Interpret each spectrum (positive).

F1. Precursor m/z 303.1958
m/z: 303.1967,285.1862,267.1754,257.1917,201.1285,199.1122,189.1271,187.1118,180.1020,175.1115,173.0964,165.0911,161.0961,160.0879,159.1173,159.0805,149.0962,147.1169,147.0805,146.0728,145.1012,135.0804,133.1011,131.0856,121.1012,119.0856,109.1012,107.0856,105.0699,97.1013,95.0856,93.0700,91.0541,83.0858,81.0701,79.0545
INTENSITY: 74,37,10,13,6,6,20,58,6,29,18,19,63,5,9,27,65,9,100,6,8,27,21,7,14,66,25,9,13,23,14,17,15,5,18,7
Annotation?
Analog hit: FA 18:4;O | [M+H-H2O]+ | delta +27.9949 | +CO. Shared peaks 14, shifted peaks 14. Ion formula C19H27O3+. Treat the relationship as a lead only. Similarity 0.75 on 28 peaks. RT 3.7 min.
Fragment ions: 79.0545: C6H7+; 81.0701: C6H9+; 83.0858: C6H11+; 91.0541: C7H7+; 93.0700: C7H9+; 95.0856: C7H11+; 97.1013: C7H13+; 105.0699: C8H9+; 107.0856: C8H11+; 109.1012: C8H13+; 119.0856: C9H11+; 131.0856: C10H11+; 135.0804: C9H11O+; 145.1012: C11H13+; 147.0805: C10H11O+; 147.1169: C11H15+; 149.0962: C10H13O+; 159.0805: C11H11O+; 159.1173: C12H15+; 161.0961: C11H13O+; 165.0911: C10H13O2+; 173.0964: C12H13O+; 175.1115: C12H15O+; 187.1118: C13H15O+; 189.1271: C13H17O+; 199.1122: C14H15O+; 201.1285: C14H17O+; 303.1967: C19H27O3+ (precursor)

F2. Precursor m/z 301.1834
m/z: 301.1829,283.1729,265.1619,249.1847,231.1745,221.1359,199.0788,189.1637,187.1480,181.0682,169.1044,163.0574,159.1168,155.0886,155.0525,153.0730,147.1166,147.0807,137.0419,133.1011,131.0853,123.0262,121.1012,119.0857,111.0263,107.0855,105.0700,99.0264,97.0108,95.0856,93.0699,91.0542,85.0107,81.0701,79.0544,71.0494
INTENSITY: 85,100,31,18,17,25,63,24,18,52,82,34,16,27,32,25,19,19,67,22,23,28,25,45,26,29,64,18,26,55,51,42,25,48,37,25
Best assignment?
Level 4: C16H29O3S+. RT 3.7 min.
Fragment ions: 71.0494: C4H7O+; 79.0544: C6H7+; 81.0701: C6H9+; 85.0107: C4H5S+; 91.0542: C7H7+; 93.0699: C7H9+; 95.0856: C7H11+; 97.0108: C5H5S+; 99.0264: C5H7S+; 105.0700: C8H9+; 107.0855: C8H11+; 111.0263: C6H7S+; 119.0857: C9H11+; 123.0262: C7H7S+; 131.0853: C10H11+; 137.0419: C8H9S+; 147.0807: C10H11O+; 147.1166: C11H15+; 153.0730: C9H13S+; 155.0525: C8H11OS+; 155.0886: C9H15S+; 159.1168: C12H15+; 163.0574: C10H11S+; 169.1044: C10H17S+; 187.1480: C14H19+; 189.1637: C14H21+; 199.0788: C10H15O2S+; 231.1745: C16H23O+ (H6O2S lost); 249.1847: C16H25O2+ (H4OS lost); 265.1619: C16H25OS+ (2 H2O lost); 283.1729: C16H27O2S+ (H2O lost); 301.1829: C16H29O3S+ (precursor)

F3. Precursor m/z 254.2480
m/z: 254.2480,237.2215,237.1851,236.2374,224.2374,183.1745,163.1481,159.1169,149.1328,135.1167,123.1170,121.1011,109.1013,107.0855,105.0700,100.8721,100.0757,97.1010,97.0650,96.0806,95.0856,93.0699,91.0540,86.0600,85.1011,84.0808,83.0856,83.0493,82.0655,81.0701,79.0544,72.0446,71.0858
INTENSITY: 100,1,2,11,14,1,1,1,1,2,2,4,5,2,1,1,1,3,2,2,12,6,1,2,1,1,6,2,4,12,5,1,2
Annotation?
Ion formula C16H32NO+; adduct and structure open. Confidence 0.99. RT 3.7 min.
Fragment ions: 71.0858: C5H11+; 72.0446: C3H6NO+; 79.0544: C6H7+; 81.0701: C6H9+; 82.0655: C5H8N+; 83.0493: C5H7O+; 83.0856: C6H11+; 84.0808: C5H10N+; 85.1011: C6H13+; 86.0600: C4H8NO+; 91.0540: C7H7+; 93.0699: C7H9+; 95.0856: C7H11+; 96.0806: C6H10N+; 97.0650: C6H9O+; 97.1010: C7H13+; 100.0757: C5H10NO+; 105.0700: C8H9+; 107.0855: C8H11+; 109.1013: C8H13+; 183.1745: C12H23O+ (C4H9N lost); 224.2374: C15H30N+ (CH2O lost); 236.2374: C16H30N+ (H2O lost); 237.2215: C16H29O+ (NH3 lost); 254.2480: C16H32NO+ (precursor)

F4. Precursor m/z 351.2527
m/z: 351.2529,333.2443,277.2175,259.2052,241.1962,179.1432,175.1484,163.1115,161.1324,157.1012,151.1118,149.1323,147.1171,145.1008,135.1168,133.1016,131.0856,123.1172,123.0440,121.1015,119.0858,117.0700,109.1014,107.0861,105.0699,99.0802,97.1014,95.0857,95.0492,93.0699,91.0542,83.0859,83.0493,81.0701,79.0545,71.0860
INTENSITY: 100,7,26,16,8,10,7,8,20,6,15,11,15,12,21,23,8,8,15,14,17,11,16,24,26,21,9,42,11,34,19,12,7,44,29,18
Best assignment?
Ion formula C21H35O4+; adduct and structure open. Confidence 1.00. RT 3.8 min.
Fragment ions: 71.0860: C5H11+; 79.0545: C6H7+; 81.0701: C6H9+; 83.0493: C5H7O+; 83.0859: C6H11+; 91.0542: C7H7+; 93.0699: C7H9+; 95.0492: C6H7O+; 95.0857: C7H11+; 97.1014: C7H13+; 99.0802: C6H11O+; 105.0699: C8H9+; 107.0861: C8H11+; 109.1014: C8H13+; 117.0700: C9H9+; 119.0858: C9H11+; 123.0440: C7H7O2+; 131.0856: C10H11+; 145.1008: C11H13+; 147.1171: C11H15+; 149.1323: C11H17+; 151.1118: C10H15O+; 157.1012: C12H13+; 161.1324: C12H17+; 163.1115: C11H15O+; 175.1484: C13H19+; 179.1432: C12H19O+; 259.2052: C18H27O+ (C3H8O3 lost); 351.2529: C21H35O4+ (precursor)

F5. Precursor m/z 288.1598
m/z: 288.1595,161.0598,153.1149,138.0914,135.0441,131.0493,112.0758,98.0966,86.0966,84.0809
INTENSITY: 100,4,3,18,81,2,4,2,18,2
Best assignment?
C17H22NO3+; most likely C17H21NO3 as [M+H]+. No structure assigned. Confidence 1.00. RT 3.8 min.
Chance of each structure for C17H21NO3 [M+H]+: Piperanine, O=C(C=CCCc1ccc2c(c1)OCO2)N1CCCCC1 0.30; none of these 0.70
Fragment ions: 86.0966: C5H12N+; 112.0758: C6H10NO+; 135.0441: C8H7O2+; 138.0914: C8H12NO+; 161.0598: C10H9O2+; 288.1595: C17H22NO3+ (precursor)

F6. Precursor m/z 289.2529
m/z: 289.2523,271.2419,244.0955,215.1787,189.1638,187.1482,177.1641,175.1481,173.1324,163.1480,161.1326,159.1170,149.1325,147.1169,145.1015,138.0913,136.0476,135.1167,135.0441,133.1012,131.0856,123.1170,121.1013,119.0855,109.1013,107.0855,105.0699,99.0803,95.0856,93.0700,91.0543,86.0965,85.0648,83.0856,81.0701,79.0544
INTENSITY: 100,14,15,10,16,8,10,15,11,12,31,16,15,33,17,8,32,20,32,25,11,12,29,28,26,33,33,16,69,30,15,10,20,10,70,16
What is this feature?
Formula only (level 4): ion C20H33O+; adduct uncertain. RT 3.8 min.
Fragment ions: 79.0544: C6H7+; 81.0701: C6H9+; 83.0856: C6H11+; 85.0648: C5H9O+; 91.0543: C7H7+; 93.0700: C7H9+; 95.0856: C7H11+; 99.0803: C6H11O+; 105.0699: C8H9+; 107.0855: C8H11+; 109.1013: C8H13+; 119.0855: C9H11+; 131.0856: C10H11+; 145.1015: C11H13+; 147.1169: C11H15+; 149.1325: C11H17+; 159.1170: C12H15+; 161.1326: C12H17+; 163.1480: C12H19+; 173.1324: C13H17+; 175.1481: C13H19+; 177.1641: C13H21+; 187.1482: C14H19+; 189.1638: C14H21+; 215.1787: C16H23+ (C4H10O lost); 271.2419: C20H31+ (H2O lost); 289.2523: C20H33O+ (precursor)

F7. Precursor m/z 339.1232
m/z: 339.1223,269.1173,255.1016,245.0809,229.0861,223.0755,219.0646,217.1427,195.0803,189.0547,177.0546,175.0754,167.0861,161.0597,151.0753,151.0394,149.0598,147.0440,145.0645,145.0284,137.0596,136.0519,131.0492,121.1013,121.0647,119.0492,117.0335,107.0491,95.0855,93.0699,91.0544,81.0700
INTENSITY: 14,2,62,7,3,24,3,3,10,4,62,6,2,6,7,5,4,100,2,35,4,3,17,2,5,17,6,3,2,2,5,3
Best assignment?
C20H18O5, seen as [M+H]+. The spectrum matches Demethoxycurcumin, c1(C=CC(=O)CC(=O)C=Cc2ccc(O)c(OC)c2)ccc(O)cc1 (MSI level 2). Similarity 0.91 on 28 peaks. RT 3.8 min.
Fragment ions: 91.0544: C7H7+ benzyl/tropylium; 107.0491: C7H7O+; 117.0335: C8H5O+; 119.0492: C8H7O+ (*C=Cc1ccc(O)cc1); 121.0647: C8H9O+ (*C=Cc1ccc(O)cc1); 131.0492: C9H7O+; 137.0596: C8H9O2+; 145.0284: C9H5O2+; 145.0645: C10H9O+; 147.0440: C9H7O2+ coumaroyl acylium; 149.0598: C9H9O2+; 151.0394: C8H7O3+; 151.0753: C9H11O2+; 161.0597: C10H9O2+ (*CC(=O)C=Cc1ccc(O)cc1); 167.0861: C13H11+; 175.0754: C11H11O2+; 177.0546: C10H9O3+ feruloyl acylium; 189.0547: C11H9O3+; 195.0803: C14H11O+; 219.0646: C12H11O4+ (*C(=O)CC(=O)C=Cc1ccc(O)c(OC)c1); 223.0755: C15H11O2+; 229.0861: C14H13O3+; 245.0809: C14H13O4+ (*C=CC(=O)CC(=O)C=Cc1ccc(O)c(OC)c1); 255.1016: C16H15O3+ (C4H4O2 lost); 269.1173: C17H17O3+ (C3H2O2 lost); 339.1223: C20H19O5+ (precursor)

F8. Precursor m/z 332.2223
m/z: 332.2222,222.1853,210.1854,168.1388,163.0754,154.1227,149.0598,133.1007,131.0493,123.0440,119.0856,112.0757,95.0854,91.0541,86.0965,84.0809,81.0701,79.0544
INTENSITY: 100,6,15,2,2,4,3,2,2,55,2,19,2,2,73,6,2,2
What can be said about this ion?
Level 3: related to the [M+H]+ ion of Piperolein B, O=C(CCCCCCC=Cc1ccc2c(c1)OCO2)N1CCCCC1, with -C (-12.0000 Da). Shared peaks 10, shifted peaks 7. Ion C20H30NO3+, neutral C20H29NO3. The scaffold is a hypothesis. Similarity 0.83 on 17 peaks. RT 3.8 min.
Fragment ions: 79.0544: C6H7+; 84.0809: C5H10N+; 86.0965: C5H12N+; 91.0541: C7H7+; 95.0854: C7H11+; 112.0757: C6H10NO+; 123.0440: C7H7O2+; 131.0493: C9H7O+; 149.0598: C9H9O2+; 154.1227: C9H16NO+; 163.0754: C10H11O2+; 168.1388: C10H18NO+; 210.1854: C13H24NO+; 222.1853: C14H24NO+; 332.2222: C20H30NO3+ (precursor)

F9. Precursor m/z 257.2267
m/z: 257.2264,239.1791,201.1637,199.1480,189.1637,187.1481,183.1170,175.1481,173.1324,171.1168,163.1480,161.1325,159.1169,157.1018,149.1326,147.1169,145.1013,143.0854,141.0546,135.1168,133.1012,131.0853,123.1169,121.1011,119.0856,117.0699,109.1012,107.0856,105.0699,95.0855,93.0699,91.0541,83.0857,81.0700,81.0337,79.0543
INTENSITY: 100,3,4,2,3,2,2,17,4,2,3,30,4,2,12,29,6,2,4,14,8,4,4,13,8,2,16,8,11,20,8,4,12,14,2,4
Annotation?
Ion formula C19H29+; adduct and structure open. Confidence 1.00. RT 3.8 min.
Chance of each structure: Androstane-3,17-diol, CC12CCC3C(CCC4CC(O)CCC43C)C1CCC2O as [M+H-2H2O]+ 0.08; CC12CCCC1C1CC=C3CC(O)CCC3(C)C1CC2 as [M+H-H2O]+ 0.08; CC12CCCC=C1CCC1C2CCC2(C)C(O)CCC12 as [M+H-H2O]+ 0.08; none of these 0.76
Fragment ions: 79.0543: C6H7+; 81.0700: C6H9+; 83.0857: C6H11+; 91.0541: C7H7+; 93.0699: C7H9+; 95.0855: C7H11+; 105.0699: C8H9+; 107.0856: C8H11+; 109.1012: C8H13+; 117.0699: C9H9+; 119.0856: C9H11+; 131.0853: C10H11+; 143.0854: C11H11+; 145.1013: C11H13+; 147.1169: C11H15+; 149.1326: C11H17+; 157.1018: C12H13+; 159.1169: C12H15+ (C7H14 lost); 161.1325: C12H17+ (C7H12 lost); 163.1480: C12H19+ (C7H10 lost); 171.1168: C13H15+ (C6H14 lost); 173.1324: C13H17+ (C6H12 lost); 175.1481: C13H19+ (C6H10 lost); 187.1481: C14H19+ (C5H10 lost); 189.1637: C14H21+ (C5H8 lost); 199.1480: C15H19+ (C4H10 lost); 201.1637: C15H21+ (C4H8 lost); 257.2264: C19H29+ (precursor)

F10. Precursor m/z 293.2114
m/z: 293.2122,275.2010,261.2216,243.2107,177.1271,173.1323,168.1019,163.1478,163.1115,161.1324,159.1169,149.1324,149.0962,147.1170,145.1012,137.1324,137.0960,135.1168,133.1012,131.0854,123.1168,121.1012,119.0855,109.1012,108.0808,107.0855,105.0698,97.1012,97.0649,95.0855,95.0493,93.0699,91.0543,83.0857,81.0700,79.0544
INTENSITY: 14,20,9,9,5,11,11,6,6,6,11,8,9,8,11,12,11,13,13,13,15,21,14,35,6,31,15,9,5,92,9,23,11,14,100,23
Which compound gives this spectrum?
Ion formula C18H29O3+; adduct and structure open. Likely class: Fatty Acyls. Confidence 1.00. RT 3.8 min.
Fragment ions: 79.0544: C6H7+; 81.0700: C6H9+; 83.0857: C6H11+; 91.0543: C7H7+; 93.0699: C7H9+; 95.0493: C6H7O+; 95.0855: C7H11+; 97.0649: C6H9O+; 97.1012: C7H13+; 105.0698: C8H9+; 107.0855: C8H11+; 109.1012: C8H13+; 119.0855: C9H11+; 131.0854: C10H11+; 137.0960: C9H13O+; 137.1324: C10H17+; 145.1012: C11H13+; 147.1170: C11H15+; 149.0962: C10H13O+; 149.1324: C11H17+; 159.1169: C12H15+; 161.1324: C12H17+; 163.1115: C11H15O+; 163.1478: C12H19+; 173.1323: C13H17+; 177.1271: C12H17O+; 275.2010: C18H27O2+ (H2O lost); 293.2122: C18H29O3+ (precursor)

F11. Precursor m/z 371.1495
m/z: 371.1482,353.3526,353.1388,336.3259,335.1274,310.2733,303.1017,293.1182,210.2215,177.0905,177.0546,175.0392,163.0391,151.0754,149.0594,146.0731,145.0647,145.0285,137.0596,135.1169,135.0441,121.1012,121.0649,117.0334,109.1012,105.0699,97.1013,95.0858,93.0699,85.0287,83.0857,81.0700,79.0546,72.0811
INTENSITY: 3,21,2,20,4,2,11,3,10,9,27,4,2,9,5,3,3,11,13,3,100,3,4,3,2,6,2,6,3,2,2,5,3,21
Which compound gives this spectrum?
Ion formula C21H23O6+; adduct and structure open. Confidence 1.00. RT 3.8 min.
Fragment ions: 81.0700: C6H9+; 95.0858: C7H11+; 105.0699: C8H9+; 121.0649: C8H9O+; 135.0441: C8H7O2+; 137.0596: C8H9O2+; 145.0285: C9H5O2+; 149.0594: C9H9O2+; 151.0754: C9H11O2+; 177.0546: C10H9O3+; 177.0905: C11H13O2+; 303.1017: C20H15O3+ (CH8O3 lost); 371.1482: C21H23O6+ (precursor)

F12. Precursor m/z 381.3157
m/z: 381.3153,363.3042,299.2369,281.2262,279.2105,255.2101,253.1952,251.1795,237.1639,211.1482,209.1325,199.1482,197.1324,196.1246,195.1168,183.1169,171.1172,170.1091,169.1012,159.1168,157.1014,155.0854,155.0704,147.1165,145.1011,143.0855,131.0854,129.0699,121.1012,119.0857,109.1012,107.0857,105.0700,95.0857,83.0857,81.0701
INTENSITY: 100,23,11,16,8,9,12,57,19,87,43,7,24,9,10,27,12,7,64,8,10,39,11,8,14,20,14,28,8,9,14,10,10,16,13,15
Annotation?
Ion formula C27H41O+; adduct and structure open. Confidence 1.00. RT 3.8 min.
Fragment ions: 81.0701: C6H9+; 83.0857: C6H11+; 95.0857: C7H11+; 105.0700: C8H9+; 107.0857: C8H11+; 109.1012: C8H13+; 119.0857: C9H11+; 129.0699: C10H9+; 131.0854: C10H11+; 143.0855: C11H11+; 145.1011: C11H13+; 147.1165: C11H15+; 155.0854: C12H11+; 157.1014: C12H13+; 159.1168: C12H15+; 169.1012: C13H13+; 171.1172: C13H15+; 183.1169: C14H15+; 195.1168: C15H15+; 197.1324: C15H17+; 199.1482: C15H19+; 209.1325: C16H17+; 211.1482: C16H19+; 237.1639: C18H21+; 251.1795: C19H23+; 253.1952: C19H25+; 255.2101: C19H27+; 279.2105: C21H27+; 281.2262: C21H29+; 299.2369: C21H31O+ (C6H10 lost); 363.3042: C27H39+ (H2O lost); 381.3153: C27H41O+ (precursor)

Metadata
The study covers: Homo sapiens, Solanum lycopersicum
MS platform: Q Exactive
Preparation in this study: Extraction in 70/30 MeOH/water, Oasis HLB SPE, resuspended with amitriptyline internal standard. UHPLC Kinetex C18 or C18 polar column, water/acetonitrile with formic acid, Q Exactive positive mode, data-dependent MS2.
Sample: method: C18-RTshift chromatography, positive mode, Q Exactive; group: mixture percent fecal 1_fecal 2_tomato_serum: 40_20_20_20; extract: 70/30 methanol/water, SPE; material: mixture of extracts
Project: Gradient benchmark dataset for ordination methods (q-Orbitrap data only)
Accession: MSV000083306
